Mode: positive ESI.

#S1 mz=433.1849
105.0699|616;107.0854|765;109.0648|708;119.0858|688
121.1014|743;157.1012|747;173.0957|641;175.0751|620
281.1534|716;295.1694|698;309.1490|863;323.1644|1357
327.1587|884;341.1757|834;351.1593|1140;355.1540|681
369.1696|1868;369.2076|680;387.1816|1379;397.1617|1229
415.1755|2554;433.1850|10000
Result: Ion formula probably C23H29O8+. tR 375 s.
Assigned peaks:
- 105.0699 C8H9+
- 107.0854 C8H11+
- 109.0648 C7H9O+
- 119.0858 C9H11+
- 121.1014 C9H13+
- 157.1012 C12H13+
- 173.0957 C12H13O+
- 175.0751 C11H11O2+
- 281.1534 C19H21O2+
- 295.1694 C20H23O2+
- 309.1490 C20H21O3+
- 323.1644 C21H23O3+
- 327.1587 C20H23O4+
- 341.1757 C21H25O4+
- 351.1593 C22H23O4+
- 355.1540 C21H23O5+
- 369.1696 C22H25O5+
- 387.1816 C22H27O6+
- 415.1755 C23H27O7+
- 433.1850 C23H29O8+ precursor

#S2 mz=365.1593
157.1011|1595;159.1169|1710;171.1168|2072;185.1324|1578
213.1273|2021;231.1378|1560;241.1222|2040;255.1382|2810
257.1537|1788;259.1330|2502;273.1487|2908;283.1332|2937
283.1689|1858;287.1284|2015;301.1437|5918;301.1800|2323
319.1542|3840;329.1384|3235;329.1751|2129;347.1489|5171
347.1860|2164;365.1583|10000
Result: Ion formula C19H25O7+; adduct and structure open. tR 373 s.
Assigned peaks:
- 157.1011 C12H13+
- 159.1169 C12H15+
- 171.1168 C13H15+
- 185.1324 C14H17+
- 213.1273 C15H17O+
- 231.1378 C15H19O2+
- 241.1222 C16H17O2+
- 255.1382 C17H19O2+
- 257.1537 C17H21O2+
- 259.1330 C16H19O3+
- 273.1487 C17H21O3+
- 283.1332 C18H19O3+
- 287.1284 C17H19O4+
- 301.1437 C18H21O4+
- 319.1542 C18H23O5+
- 329.1384 C19H21O5+
- 347.1489 C19H23O6+
- 365.1583 C19H25O7+ precursor

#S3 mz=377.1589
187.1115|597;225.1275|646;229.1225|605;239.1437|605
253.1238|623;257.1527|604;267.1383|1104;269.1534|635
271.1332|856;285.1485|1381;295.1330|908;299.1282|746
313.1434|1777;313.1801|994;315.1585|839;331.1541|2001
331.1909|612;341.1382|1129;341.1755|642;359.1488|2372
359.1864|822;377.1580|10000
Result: Ion formula C20H25O7+; adduct and structure open. tR 374 s.
Assigned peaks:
- 187.1115 C13H15O+
- 225.1275 C16H17O+
- 229.1225 C15H17O2+
- 239.1437 C17H19O+
- 257.1527 C17H21O2+
- 267.1383 C18H19O2+
- 269.1534 C18H21O2+
- 271.1332 C17H19O3+
- 285.1485 C18H21O3+
- 295.1330 C19H19O3+
- 299.1282 C18H19O4+
- 313.1434 C19H21O4+
- 315.1585 C19H23O4+
- 331.1541 C19H23O5+
- 341.1382 C20H21O5+
- 359.1488 C20H23O6+
- 377.1580 C20H25O7+ precursor

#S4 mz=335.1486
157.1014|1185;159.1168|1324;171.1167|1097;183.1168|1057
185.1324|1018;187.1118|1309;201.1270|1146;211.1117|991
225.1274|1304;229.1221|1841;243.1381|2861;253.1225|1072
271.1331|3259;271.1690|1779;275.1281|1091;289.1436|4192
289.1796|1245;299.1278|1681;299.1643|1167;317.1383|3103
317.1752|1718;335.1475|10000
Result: Ion formula C18H23O6+; adduct and structure open. tR 373 s.
Assigned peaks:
- 157.1014 C12H13+
- 159.1168 C12H15+
- 171.1167 C13H15+
- 183.1168 C14H15+
- 185.1324 C14H17+
- 187.1118 C13H15O+
- 201.1270 C14H17O+
- 211.1117 C15H15O+
- 225.1274 C16H17O+
- 229.1221 C15H17O2+
- 243.1381 C16H19O2+
- 253.1225 C17H17O2+
- 271.1331 C17H19O3+
- 275.1281 C16H19O4+
- 289.1436 C17H21O4+
- 299.1278 C18H19O4+
- 317.1383 C18H21O5+
- 335.1475 C18H23O6+ precursor

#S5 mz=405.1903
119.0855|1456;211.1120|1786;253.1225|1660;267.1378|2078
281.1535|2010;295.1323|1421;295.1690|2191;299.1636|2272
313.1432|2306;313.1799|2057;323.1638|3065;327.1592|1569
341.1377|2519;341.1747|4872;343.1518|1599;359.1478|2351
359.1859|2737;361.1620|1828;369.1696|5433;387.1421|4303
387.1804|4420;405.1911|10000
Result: Ion C22H29O7+, likely [M+H]+ of C22H28O7; structure open. tR 375 s.
Assigned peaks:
- 119.0855 C9H11+
- 211.1120 C15H15O+
- 253.1225 C17H17O2+
- 267.1378 C18H19O2+
- 281.1535 C19H21O2+
- 295.1323 C19H19O3+
- 295.1690 C20H23O2+
- 299.1636 C19H23O3+
- 313.1432 C19H21O4+
- 313.1799 C20H25O3+
- 323.1638 C21H23O3+
- 327.1592 C20H23O4+
- 341.1377 C20H21O5+
- 341.1747 C21H25O4+
- 359.1478 C20H23O6+
- 359.1859 C21H27O5+
- 369.1696 C22H25O5+
- 387.1804 C22H27O6+
- 405.1911 C22H29O7+ precursor

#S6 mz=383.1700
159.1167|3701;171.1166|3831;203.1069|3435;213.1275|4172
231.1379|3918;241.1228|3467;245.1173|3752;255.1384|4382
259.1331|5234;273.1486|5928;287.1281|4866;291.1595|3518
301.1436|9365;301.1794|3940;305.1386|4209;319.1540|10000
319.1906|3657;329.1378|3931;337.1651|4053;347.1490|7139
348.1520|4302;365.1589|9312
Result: Ion formula C19H27O8+; adduct and structure open. tR 375 s.
Assigned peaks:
- 159.1167 C12H15+
- 171.1166 C13H15+
- 203.1069 C13H15O2+
- 213.1275 C15H17O+
- 231.1379 C15H19O2+
- 241.1228 C16H17O2+
- 245.1173 C15H17O3+
- 255.1384 C17H19O2+
- 259.1331 C16H19O3+
- 273.1486 C17H21O3+
- 287.1281 C17H19O4+
- 291.1595 C17H23O4+
- 301.1436 C18H21O4+
- 305.1386 C17H21O5+
- 319.1540 C18H23O5+
- 329.1378 C19H21O5+
- 337.1651 C18H25O6+
- 347.1490 C19H23O6+
- 365.1589 C19H25O7+

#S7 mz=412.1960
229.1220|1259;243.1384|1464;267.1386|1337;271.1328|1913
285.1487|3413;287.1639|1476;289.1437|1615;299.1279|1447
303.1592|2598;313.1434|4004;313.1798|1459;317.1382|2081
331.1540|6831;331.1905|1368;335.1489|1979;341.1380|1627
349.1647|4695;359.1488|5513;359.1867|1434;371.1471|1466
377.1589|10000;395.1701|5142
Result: Ion C20H30NO8+, likely [M+NH4]+ of C20H26O8; structure open. tR 375 s.
Assigned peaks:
- 229.1220 C15H17O2+
- 243.1384 C16H19O2+
- 267.1386 C18H19O2+
- 271.1328 C17H19O3+
- 285.1487 C18H21O3+
- 287.1639 C18H23O3+
- 289.1437 C17H21O4+
- 299.1279 C18H19O4+
- 303.1592 C18H23O4+
- 313.1434 C19H21O4+
- 317.1382 C18H21O5+
- 331.1540 C19H23O5+
- 335.1489 C18H23O6+
- 341.1380 C20H21O5+
- 349.1647 C19H25O6+
- 359.1488 C20H23O6+
- 377.1589 C20H25O7+
- 395.1701 C20H27O8+

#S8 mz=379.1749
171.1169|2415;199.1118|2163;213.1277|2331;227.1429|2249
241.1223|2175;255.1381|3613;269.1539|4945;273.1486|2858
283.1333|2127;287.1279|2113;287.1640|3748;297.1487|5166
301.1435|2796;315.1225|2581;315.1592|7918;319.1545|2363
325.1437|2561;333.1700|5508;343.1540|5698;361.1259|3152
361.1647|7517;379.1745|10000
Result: Ion formula C20H27O7+; adduct and structure open. tR 374 s.
Assigned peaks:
- 171.1169 C13H15+
- 199.1118 C14H15O+
- 213.1277 C15H17O+
- 227.1429 C16H19O+
- 241.1223 C16H17O2+
- 255.1381 C17H19O2+
- 269.1539 C18H21O2+
- 273.1486 C17H21O3+
- 283.1333 C18H19O3+
- 287.1279 C17H19O4+
- 287.1640 C18H23O3+
- 297.1487 C19H21O3+
- 301.1435 C18H21O4+
- 315.1225 C18H19O5+
- 315.1592 C19H23O4+
- 319.1545 C18H23O5+
- 325.1437 C20H21O4+
- 333.1700 C19H25O5+
- 343.1540 C20H23O5+
- 361.1647 C20H25O6+
- 379.1745 C20H27O7+ precursor

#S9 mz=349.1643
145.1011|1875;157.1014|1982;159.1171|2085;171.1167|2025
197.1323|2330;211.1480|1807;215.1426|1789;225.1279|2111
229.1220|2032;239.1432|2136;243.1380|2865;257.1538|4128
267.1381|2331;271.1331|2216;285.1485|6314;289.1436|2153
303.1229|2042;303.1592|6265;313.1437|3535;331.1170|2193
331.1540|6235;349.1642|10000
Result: Ion formula C19H25O6+; adduct and structure open. tR 372 s.
Assigned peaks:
- 145.1011 C11H13+
- 157.1014 C12H13+
- 159.1171 C12H15+
- 171.1167 C13H15+
- 197.1323 C15H17+
- 211.1480 C16H19+
- 215.1426 C15H19O+
- 225.1279 C16H17O+
- 229.1220 C15H17O2+
- 239.1432 C17H19O+
- 243.1380 C16H19O2+
- 257.1538 C17H21O2+
- 267.1381 C18H19O2+
- 271.1331 C17H19O3+
- 285.1485 C18H21O3+
- 289.1436 C17H21O4+
- 303.1229 C17H19O5+
- 303.1592 C18H23O4+
- 313.1437 C19H21O4+
- 331.1540 C19H23O5+
- 349.1642 C19H25O6+ precursor

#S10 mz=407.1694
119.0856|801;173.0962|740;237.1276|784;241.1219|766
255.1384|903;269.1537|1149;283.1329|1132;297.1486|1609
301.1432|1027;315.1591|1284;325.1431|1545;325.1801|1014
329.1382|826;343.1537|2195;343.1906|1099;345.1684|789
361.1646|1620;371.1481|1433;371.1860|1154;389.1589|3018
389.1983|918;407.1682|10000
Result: Ion formula C21H27O8+; adduct and structure open. tR 374 s.
Assigned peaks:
- 119.0856 C9H11+
- 173.0962 C12H13O+
- 237.1276 C17H17O+
- 241.1219 C16H17O2+
- 255.1384 C17H19O2+
- 269.1537 C18H21O2+
- 283.1329 C18H19O3+
- 297.1486 C19H21O3+
- 301.1432 C18H21O4+
- 315.1591 C19H23O4+
- 325.1431 C20H21O4+
- 329.1382 C19H21O5+
- 343.1537 C20H23O5+
- 345.1684 C20H25O5+
- 361.1646 C20H25O6+
- 371.1481 C21H23O6+
- 389.1589 C21H25O7+
- 407.1682 C21H27O8+ precursor

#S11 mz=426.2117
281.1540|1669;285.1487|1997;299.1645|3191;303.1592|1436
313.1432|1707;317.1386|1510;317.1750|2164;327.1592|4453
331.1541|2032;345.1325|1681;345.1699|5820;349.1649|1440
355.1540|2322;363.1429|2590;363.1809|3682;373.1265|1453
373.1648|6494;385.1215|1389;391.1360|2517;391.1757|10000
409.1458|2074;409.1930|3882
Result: Ion C21H32NO8+, likely [M+NH4]+ of C21H28O8; structure open. tR 371 s.
Assigned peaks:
- 281.1540 C19H21O2+
- 285.1487 C18H21O3+
- 299.1645 C19H23O3+
- 303.1592 C18H23O4+
- 313.1432 C19H21O4+
- 317.1386 C18H21O5+
- 317.1750 C19H25O4+
- 327.1592 C20H23O4+
- 331.1541 C19H23O5+
- 345.1325 C19H21O6+
- 345.1699 C20H25O5+
- 349.1649 C19H25O6+
- 355.1540 C21H23O5+
- 363.1429 C19H23O7+
- 363.1809 C20H27O6+
- 373.1648 C21H25O6+
- 391.1757 C21H27O7+

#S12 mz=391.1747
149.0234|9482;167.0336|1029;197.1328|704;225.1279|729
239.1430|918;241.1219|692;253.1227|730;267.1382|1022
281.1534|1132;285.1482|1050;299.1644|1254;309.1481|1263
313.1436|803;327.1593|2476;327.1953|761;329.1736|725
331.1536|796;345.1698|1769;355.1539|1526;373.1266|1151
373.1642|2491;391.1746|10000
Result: Ion formula C21H27O7+; adduct and structure open. tR 373 s.
Assigned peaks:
- 149.0234 C8H5O3+
- 167.0336 C8H7O4+
- 197.1328 C15H17+
- 225.1279 C16H17O+
- 239.1430 C17H19O+
- 241.1219 C16H17O2+
- 253.1227 C17H17O2+
- 267.1382 C18H19O2+
- 281.1534 C19H21O2+
- 285.1482 C18H21O3+
- 299.1644 C19H23O3+
- 309.1481 C20H21O3+
- 313.1436 C19H21O4+
- 327.1593 C20H23O4+
- 329.1736 C20H25O4+
- 331.1536 C19H23O5+
- 345.1698 C20H25O5+
- 355.1539 C21H23O5+
- 373.1642 C21H25O6+
- 391.1746 C21H27O7+ precursor

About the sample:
Source given for the study: environmental samples
Instrument: Q Exactive
Sample: extract: solid phase extraction (PPL), methanol; setting: oxycline; method: C18 reverse phase, Q Exactive, positive ESI; material: dissolved organic matter from seawater (PPL extract)
Dataset: Lab ETNP 2017 and 2018
Repository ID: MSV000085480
